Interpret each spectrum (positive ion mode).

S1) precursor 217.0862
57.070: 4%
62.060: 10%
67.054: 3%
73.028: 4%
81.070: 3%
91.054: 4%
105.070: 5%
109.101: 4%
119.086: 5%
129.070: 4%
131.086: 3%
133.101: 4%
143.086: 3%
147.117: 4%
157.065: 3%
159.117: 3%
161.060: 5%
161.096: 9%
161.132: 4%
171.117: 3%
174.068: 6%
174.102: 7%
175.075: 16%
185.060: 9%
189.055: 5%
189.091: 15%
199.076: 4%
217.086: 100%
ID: The ion is C13H13O3+. Estimated probability 1.00. It comes off at 0.2 min.
Annotated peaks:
  217.086 = C13H13O3+ (precursor)
  199.076 = C13H11O2+ loss of H2O
  189.091 = C12H13O2+ loss of CO
  189.055 = C11H9O3+ loss of C2H4
  185.060 = C12H9O2+ loss of CH4O
  175.075 = C11H11O2+ loss of C2H2O
  174.068 = C11H10O2+•
  161.096 = C11H13O+ loss of C2O2
  161.060 = C10H9O2+ loss of C3H4O
  157.065 = C11H9O+ loss of C2H4O2
  143.086 = C11H11+ loss of C2H2O3
  133.101 = C10H13+ loss of C3O3
  131.086 = C10H11+ loss of C3H2O3
  129.070 = C10H9+ loss of C3H4O3
  119.086 = C9H11+ loss of C4H2O3
  105.070 = C8H9+
  91.054 = C7H7+
  81.070 = C6H9+
  73.028 = C3H5O2+
  67.054 = C5H7+

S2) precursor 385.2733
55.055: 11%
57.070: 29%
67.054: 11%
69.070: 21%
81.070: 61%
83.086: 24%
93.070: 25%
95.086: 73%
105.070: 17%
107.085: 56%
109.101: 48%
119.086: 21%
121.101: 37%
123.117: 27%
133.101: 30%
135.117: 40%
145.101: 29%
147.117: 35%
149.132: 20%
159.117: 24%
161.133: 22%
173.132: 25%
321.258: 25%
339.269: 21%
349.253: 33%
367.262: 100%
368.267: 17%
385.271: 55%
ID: No confident match or formula. It comes off at 0.2 min.

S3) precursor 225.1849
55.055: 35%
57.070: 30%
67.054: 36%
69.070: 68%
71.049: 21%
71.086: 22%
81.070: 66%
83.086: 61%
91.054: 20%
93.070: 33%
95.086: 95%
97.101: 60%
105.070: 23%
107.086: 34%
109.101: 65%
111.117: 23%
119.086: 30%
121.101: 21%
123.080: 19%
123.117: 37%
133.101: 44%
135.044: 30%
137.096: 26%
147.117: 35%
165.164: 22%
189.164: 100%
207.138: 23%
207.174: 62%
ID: The ion is C14H25O2+. Estimated probability 1.00. It comes off at 0.1 min.
Annotated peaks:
  207.174 = C14H23O+ loss of H2O
  189.164 = C14H21+ loss of 2 H2O
  165.164 = C12H21+ loss of C2H4O2
  147.117 = C11H15+ loss of C3H10O2
  137.096 = C9H13O+ loss of C5H12O
  123.117 = C9H15+
  123.080 = C8H11O+
  121.101 = C9H13+
  119.086 = C9H11+
  111.117 = C8H15+
  109.101 = C8H13+
  107.086 = C8H11+
  105.070 = C8H9+
  97.101 = C7H13+
  95.086 = C7H11+
  93.070 = C7H9+
  91.054 = C7H7+
  83.086 = C6H11+
  81.070 = C6H9+
  71.086 = C5H11+
  71.049 = C4H7O+
  69.070 = C5H9+
  67.054 = C5H7+
  57.070 = C4H9+
  55.055 = C4H7+

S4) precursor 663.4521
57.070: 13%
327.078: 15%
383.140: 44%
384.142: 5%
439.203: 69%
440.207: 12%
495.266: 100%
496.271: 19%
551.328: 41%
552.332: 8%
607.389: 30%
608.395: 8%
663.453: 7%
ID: [M+H]+, C42H63O4P, CC(C)(C)c1ccc(OP(=O)(Oc2ccc(C(C)(C)C)cc2C(C)(C)C)Oc2ccc(C(C)(C)C)cc2C(C)(C)C)c(C(C)(C)C)c1, Tris(2,4-di-tert-butylphenyl)phosphate [level 2]. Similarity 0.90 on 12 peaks. It comes off at 0.2 min.
Annotated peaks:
  663.453 = C42H64O4P+ (precursor)
  607.389 = C38H56O4P+ loss of C4H8
  551.328 = C34H48O4P+
  495.266 = C30H40O4P+
  439.203 = C26H32O4P+
  383.140 = C22H24O4P+
  327.078 = C18H16O4P+

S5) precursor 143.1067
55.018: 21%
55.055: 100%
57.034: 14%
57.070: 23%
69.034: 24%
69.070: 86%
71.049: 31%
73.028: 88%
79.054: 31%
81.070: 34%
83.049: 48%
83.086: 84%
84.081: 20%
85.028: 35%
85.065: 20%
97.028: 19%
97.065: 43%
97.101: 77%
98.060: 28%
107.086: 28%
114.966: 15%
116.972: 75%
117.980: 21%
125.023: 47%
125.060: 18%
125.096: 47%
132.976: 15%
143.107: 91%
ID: Formula only (level 4): ion C8H15O2+; adduct uncertain. It comes off at 0.2 min.
Annotated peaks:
  143.107 = C8H15O2+ (precursor)
  125.096 = C8H13O+ loss of H2O
  107.086 = C8H11+ loss of 2 H2O
  97.101 = C7H13+ loss of CH2O2
  97.065 = C6H9O+ loss of C2H6O
  85.065 = C5H9O+ loss of C3H6O
  85.028 = C4H5O2+ loss of C4H10
  83.086 = C6H11+ loss of C2H4O2
  83.049 = C5H7O+ loss of C3H8O
  81.070 = C6H9+ loss of C2H6O2
  79.054 = C6H7+ loss of C2H8O2
  73.028 = C3H5O2+ loss of C5H10
  71.049 = C4H7O+ loss of C4H8O
  69.070 = C5H9+ loss of C3H6O2
  69.034 = C4H5O+ loss of C4H10O
  57.070 = C4H9+ loss of C4H6O2
  57.034 = C3H5O+ loss of C5H10O
  55.055 = C4H7+ loss of C4H8O2
  55.018 = C3H3O+ loss of C5H12O

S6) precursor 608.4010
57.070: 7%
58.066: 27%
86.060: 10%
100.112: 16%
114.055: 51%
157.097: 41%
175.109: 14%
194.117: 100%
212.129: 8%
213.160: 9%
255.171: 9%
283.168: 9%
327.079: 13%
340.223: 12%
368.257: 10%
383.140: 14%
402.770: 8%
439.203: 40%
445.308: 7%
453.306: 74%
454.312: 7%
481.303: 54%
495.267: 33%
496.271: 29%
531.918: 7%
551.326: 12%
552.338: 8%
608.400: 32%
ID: Ion C31H54N5O7+, likely [M+H]+ of C31H53N5O7; structure open. Class: Peptidomimetics. Estimated probability 0.94. It comes off at 0.2 min.
Ranked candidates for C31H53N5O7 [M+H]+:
  CCC(C)C1NC(=O)C2CCCN2C(=O)C(C(C)CC)OC(=O)CCNC(=O)C(C)N(C)C(=O)C(C(C)CC)N(C)C1=O: 0.06
  CCC(C)C1N=C(O)C2CCCN2C(=O)C(CC(C)C)OC(=O)CCN=C(O)C(C)N(C)C(=O)C(C(C)CC)N(C)C1=O: 0.06
  none of these: 0.88
Annotated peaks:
  608.400 = C31H54N5O7+ (precursor)
  552.338 = C27H46N5O7+ loss of C4H8
  453.306 = C23H41N4O5+
  445.308 = C26H41N2O4+
  340.223 = C17H30N3O4+
  255.171 = C13H23N2O3+
  213.160 = C11H21N2O2+
  194.117 = C11H16NO2+
  175.109 = C7H15N2O3+
  157.097 = C7H13N2O2+
  114.055 = C5H8NO2+
  100.112 = C6H14N+
  86.060 = C4H8NO+
  58.066 = C3H8N+
  57.070 = C4H9+

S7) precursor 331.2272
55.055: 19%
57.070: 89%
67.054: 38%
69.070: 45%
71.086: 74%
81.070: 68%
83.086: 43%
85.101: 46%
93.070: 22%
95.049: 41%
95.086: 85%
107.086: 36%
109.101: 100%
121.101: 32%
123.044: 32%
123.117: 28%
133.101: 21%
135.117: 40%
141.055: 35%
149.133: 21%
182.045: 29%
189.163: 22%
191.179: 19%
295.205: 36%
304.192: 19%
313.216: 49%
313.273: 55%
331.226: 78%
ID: The ion is C21H31O3+. Class: Prenol lipids. Estimated probability 1.00. It comes off at 0.2 min.
Annotated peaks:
  331.226 = C21H31O3+ (precursor)
  313.216 = C21H29O2+ loss of H2O
  295.205 = C21H27O+ loss of 2 H2O
  191.179 = C14H23+
  189.163 = C14H21+
  149.133 = C11H17+
  141.055 = C7H9O3+
  135.117 = C10H15+
  133.101 = C10H13+
  123.117 = C9H15+
  123.044 = C7H7O2+
  121.101 = C9H13+
  109.101 = C8H13+
  107.086 = C8H11+
  95.086 = C7H11+
  95.049 = C6H7O+
  93.070 = C7H9+
  85.101 = C6H13+
  83.086 = C6H11+
  81.070 = C6H9+
  71.086 = C5H11+
  69.070 = C5H9+
  67.054 = C5H7+
  57.070 = C4H9+
  55.055 = C4H7+

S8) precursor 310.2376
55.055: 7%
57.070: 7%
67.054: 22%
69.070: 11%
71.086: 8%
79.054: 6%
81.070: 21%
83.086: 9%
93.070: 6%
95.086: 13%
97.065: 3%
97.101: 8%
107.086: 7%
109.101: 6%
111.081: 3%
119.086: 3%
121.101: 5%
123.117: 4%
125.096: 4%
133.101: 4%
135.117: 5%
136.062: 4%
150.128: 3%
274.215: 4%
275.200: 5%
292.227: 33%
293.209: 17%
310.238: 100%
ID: The ion is C18H32NO3+. Estimated probability 1.00. It comes off at 0.2 min.
Annotated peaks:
  310.238 = C18H32NO3+ (precursor)
  292.227 = C18H30NO2+ loss of H2O
  275.200 = C18H27O2+ loss of H2O + NH3
  150.128 = C10H16N+
  135.117 = C10H15+
  133.101 = C10H13+
  125.096 = C8H13O+
  123.117 = C9H15+
  121.101 = C9H13+
  119.086 = C9H11+
  111.081 = C7H11O+
  109.101 = C8H13+
  107.086 = C8H11+
  97.101 = C7H13+
  97.065 = C6H9O+
  95.086 = C7H11+
  93.070 = C7H9+
  83.086 = C6H11+
  81.070 = C6H9+
  79.054 = C6H7+
  71.086 = C5H11+
  69.070 = C5H9+
  67.054 = C5H7+
  57.070 = C4H9+
  55.055 = C4H7+

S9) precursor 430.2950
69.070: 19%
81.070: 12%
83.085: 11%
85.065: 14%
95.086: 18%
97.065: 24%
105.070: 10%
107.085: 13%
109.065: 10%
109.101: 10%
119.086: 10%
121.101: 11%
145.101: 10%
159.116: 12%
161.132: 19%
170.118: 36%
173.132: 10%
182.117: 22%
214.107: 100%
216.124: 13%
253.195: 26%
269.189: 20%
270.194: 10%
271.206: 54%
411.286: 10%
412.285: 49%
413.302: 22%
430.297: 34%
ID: The ion is C26H40NO4+. Estimated probability 1.00. It comes off at 0.2 min.
Annotated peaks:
  430.297 = C26H40NO4+ (precursor)
  412.285 = C26H38NO3+ loss of H2O
  271.206 = C19H27O+
  269.189 = C19H25O+
  253.195 = C19H25+
  216.124 = C10H18NO4+
  214.107 = C10H16NO4+
  182.117 = C10H16NO2+
  173.132 = C13H17+
  170.118 = C9H16NO2+
  161.132 = C12H17+
  159.116 = C12H15+
  145.101 = C11H13+
  121.101 = C9H13+
  119.086 = C9H11+
  109.101 = C8H13+
  109.065 = C7H9O+
  107.085 = C8H11+
  105.070 = C8H9+
  97.065 = C6H9O+
  95.086 = C7H11+
  85.065 = C5H9O+
  83.085 = C6H11+
  81.070 = C6H9+
  69.070 = C5H9+

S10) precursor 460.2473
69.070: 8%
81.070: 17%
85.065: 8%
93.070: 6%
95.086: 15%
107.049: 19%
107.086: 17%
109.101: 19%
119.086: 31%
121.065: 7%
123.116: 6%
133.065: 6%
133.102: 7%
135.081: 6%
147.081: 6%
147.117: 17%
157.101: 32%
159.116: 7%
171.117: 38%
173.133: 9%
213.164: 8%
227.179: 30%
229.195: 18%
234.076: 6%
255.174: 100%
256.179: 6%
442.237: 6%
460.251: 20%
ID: The ion is C29H34NO4+. Estimated probability 0.98. It comes off at 0.2 min.
Annotated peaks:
  460.251 = C29H34NO4+ (precursor)
  442.237 = C29H32NO3+ loss of H2O
  255.174 = C18H23O+
  234.076 = C12H12NO4+
  229.195 = C17H25+
  227.179 = C17H23+
  213.164 = C16H21+
  173.133 = C13H17+
  171.117 = C13H15+
  159.116 = C12H15+
  157.101 = C12H13+
  147.117 = C11H15+
  147.081 = C10H11O+
  135.081 = C9H11O+
  133.102 = C10H13+
  133.065 = C9H9O+
  123.116 = C9H15+
  121.065 = C8H9O+
  119.086 = C9H11+
  109.101 = C8H13+
  107.086 = C8H11+
  107.049 = C7H7O+
  95.086 = C7H11+
  93.070 = C7H9+
  85.065 = C5H9O+
  81.070 = C6H9+
  69.070 = C5H9+

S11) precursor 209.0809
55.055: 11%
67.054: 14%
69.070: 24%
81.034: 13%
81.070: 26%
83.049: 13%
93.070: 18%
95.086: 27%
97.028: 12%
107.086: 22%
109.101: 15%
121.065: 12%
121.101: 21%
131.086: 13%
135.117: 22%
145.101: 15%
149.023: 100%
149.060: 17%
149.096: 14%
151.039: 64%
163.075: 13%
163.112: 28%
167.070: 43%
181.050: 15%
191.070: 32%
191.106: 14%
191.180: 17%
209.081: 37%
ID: The ion is C11H13O4+. May be an in-source fragment. Estimated probability 1.00. It comes off at 0.2 min.
Annotated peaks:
  209.081 = C11H13O4+ (precursor)
  191.070 = C11H11O3+ loss of H2O
  181.050 = C9H9O4+ loss of C2H4
  167.070 = C9H11O3+ loss of C2H2O
  163.075 = C10H11O2+ loss of CH2O2
  151.039 = C8H7O3+ loss of C3H6O
  149.060 = C9H9O2+ loss of C2H4O2
  149.023 = C8H5O3+ loss of C3H8O
  131.086 = C10H11+ loss of CH2O4
  121.101 = C9H13+ loss of C2O4
  121.065 = C8H9O+ loss of C3H4O3
  109.101 = C8H13+ loss of C3O4
  107.086 = C8H11+
  97.028 = C5H5O2+
  95.086 = C7H11+
  93.070 = C7H9+
  83.049 = C5H7O+
  81.070 = C6H9+
  81.034 = C5H5O+
  69.070 = C5H9+
  67.054 = C5H7+
  55.055 = C4H7+

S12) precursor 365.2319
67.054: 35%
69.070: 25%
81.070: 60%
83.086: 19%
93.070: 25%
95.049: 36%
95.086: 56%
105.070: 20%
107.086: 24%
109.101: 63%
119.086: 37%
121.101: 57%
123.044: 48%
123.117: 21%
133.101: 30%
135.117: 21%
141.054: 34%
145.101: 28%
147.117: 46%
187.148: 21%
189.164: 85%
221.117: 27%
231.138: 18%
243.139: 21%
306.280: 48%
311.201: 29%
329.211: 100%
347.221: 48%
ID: The ion is C21H33O5+. Estimated probability 1.00. It comes off at 0.1 min.
Annotated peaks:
  347.221 = C21H31O4+ loss of H2O
  329.211 = C21H29O3+ loss of 2 H2O
  311.201 = C21H27O2+ loss of 3 H2O
  231.138 = C15H19O2+
  221.117 = C13H17O3+
  189.164 = C14H21+
  187.148 = C14H19+
  147.117 = C11H15+
  145.101 = C11H13+
  141.054 = C7H9O3+
  135.117 = C10H15+
  133.101 = C10H13+
  123.117 = C9H15+
  123.044 = C7H7O2+
  121.101 = C9H13+
  119.086 = C9H11+
  109.101 = C8H13+
  107.086 = C8H11+
  105.070 = C8H9+
  95.086 = C7H11+
  95.049 = C6H7O+
  93.070 = C7H9+
  83.086 = C6H11+
  81.070 = C6H9+
  69.070 = C5H9+
  67.054 = C5H7+

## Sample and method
Organism: Alternaria
MS platform: Q Exactive
Run details: extract: ethyl acetate; method: C18 reverse phase, positive ESI, Q Exactive; time: 3 weeks; material: fungal culture extract
Title: Chemical and Genetic Fungal Diversity
Keywords: LCMS, ALTERNARIA
Accession: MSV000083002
